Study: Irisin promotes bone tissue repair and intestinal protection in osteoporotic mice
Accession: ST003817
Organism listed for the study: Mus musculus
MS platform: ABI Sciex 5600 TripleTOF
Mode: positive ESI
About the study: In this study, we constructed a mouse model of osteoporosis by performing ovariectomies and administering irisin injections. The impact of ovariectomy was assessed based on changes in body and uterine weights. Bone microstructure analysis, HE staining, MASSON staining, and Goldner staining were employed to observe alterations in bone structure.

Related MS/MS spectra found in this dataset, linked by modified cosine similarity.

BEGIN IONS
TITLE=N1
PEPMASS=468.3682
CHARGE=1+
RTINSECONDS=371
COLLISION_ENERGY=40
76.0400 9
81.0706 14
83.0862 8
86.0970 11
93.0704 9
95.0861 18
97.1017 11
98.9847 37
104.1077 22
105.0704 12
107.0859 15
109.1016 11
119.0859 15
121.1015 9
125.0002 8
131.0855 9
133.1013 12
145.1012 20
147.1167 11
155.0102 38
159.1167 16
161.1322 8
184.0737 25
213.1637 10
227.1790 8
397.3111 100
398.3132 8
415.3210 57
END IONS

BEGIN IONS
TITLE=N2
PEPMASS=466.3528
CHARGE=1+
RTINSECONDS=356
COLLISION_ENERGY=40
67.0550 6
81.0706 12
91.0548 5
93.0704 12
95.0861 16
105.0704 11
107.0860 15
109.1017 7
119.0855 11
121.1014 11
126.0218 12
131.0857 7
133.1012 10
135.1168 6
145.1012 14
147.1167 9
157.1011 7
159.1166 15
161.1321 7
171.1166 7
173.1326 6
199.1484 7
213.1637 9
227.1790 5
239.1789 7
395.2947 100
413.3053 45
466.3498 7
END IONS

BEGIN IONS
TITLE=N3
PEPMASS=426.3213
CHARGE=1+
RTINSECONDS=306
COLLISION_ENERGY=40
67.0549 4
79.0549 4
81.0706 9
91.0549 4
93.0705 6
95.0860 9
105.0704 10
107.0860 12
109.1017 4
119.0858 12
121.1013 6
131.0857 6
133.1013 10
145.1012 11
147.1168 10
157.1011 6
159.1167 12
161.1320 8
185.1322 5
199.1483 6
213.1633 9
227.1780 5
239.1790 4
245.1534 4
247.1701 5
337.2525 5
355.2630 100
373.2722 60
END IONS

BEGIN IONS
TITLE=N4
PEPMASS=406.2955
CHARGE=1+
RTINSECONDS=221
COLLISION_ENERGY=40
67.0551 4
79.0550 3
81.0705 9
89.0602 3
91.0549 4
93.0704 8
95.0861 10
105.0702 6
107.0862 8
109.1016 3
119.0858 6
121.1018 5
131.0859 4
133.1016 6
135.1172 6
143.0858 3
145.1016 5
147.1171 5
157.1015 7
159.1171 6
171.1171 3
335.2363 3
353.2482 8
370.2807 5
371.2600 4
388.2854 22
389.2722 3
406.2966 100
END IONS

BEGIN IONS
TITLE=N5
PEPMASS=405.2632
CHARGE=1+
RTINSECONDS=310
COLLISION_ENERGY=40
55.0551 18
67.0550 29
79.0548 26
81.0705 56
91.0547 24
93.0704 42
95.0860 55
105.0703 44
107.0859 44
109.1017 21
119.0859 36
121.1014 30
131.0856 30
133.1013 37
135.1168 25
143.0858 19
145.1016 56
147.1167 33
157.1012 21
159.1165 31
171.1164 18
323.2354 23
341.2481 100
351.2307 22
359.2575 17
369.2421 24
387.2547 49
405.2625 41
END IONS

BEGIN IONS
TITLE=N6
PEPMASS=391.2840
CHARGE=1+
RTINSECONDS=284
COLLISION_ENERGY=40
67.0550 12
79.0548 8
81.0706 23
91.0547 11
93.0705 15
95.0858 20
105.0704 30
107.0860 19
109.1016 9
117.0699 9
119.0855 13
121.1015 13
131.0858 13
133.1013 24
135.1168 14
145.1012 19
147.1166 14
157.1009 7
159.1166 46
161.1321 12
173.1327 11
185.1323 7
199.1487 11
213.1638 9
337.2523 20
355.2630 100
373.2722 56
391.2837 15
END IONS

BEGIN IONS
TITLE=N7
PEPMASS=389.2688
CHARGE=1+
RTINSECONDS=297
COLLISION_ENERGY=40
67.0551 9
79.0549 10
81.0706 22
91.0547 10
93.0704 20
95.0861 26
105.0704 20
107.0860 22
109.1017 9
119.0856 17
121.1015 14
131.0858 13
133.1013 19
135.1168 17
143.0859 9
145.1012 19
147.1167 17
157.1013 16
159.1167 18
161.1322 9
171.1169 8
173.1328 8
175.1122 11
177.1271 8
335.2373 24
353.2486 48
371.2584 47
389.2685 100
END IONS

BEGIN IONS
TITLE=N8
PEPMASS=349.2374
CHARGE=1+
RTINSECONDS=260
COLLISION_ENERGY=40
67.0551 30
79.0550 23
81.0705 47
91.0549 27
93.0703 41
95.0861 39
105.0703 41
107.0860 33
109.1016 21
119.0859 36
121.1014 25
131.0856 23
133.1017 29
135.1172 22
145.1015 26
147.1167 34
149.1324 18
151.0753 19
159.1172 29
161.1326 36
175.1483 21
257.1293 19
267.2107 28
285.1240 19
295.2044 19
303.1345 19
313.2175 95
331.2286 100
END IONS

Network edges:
N3 - N6: 35.0373 (+H5NO)
N2 - N3: 40.0316 (+C3H4)
N1 - N3: 42.0470 (+C3H6)
N6 - N7: 2.0151 (+H2)
N6 - N8: 42.0466 (+C3H6)
N4 - N7: 17.0266 (+H3N)
N5 - N7: 15.9943 (+O)

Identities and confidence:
N3: C24H40O5, seen as [M+NH4]+. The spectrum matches cholic acid, C1(O)CCC2(C)C(C1)CC(O)C1C2CC(O)C2(C)C(C(C)CCC(=O)O)CCC12 (MSI level 2).
N6: Ion formula C24H39O4+; adduct and structure open. Class: Steroids and steroid derivatives.
N2: Ion formula C27H48NO5+; adduct and structure open.
N1: Ion formula C27H50NO5+; adduct and structure open. Class: Steroids and steroid derivatives. Confidence 1.00.
N7: Ion formula C24H37O4+; adduct and structure open.
N8: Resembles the [M+H-H2O]+ spectrum of cholic acid (CC(CCC(=O)O)C1CCC2C3C(O)CC4CC(O)CCC4(C)C3CC(O)C12C, m/z 391.2843); the precursor differs by -C3H6. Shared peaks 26, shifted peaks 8. Ion formula C21H33O4+. The scaffold is a hypothesis.
N4: Ion formula C24H40NO4+; adduct and structure open. Class: Steroids and steroid derivatives. Confidence 0.99.
N5: Ion formula C24H37O5+; adduct and structure open.
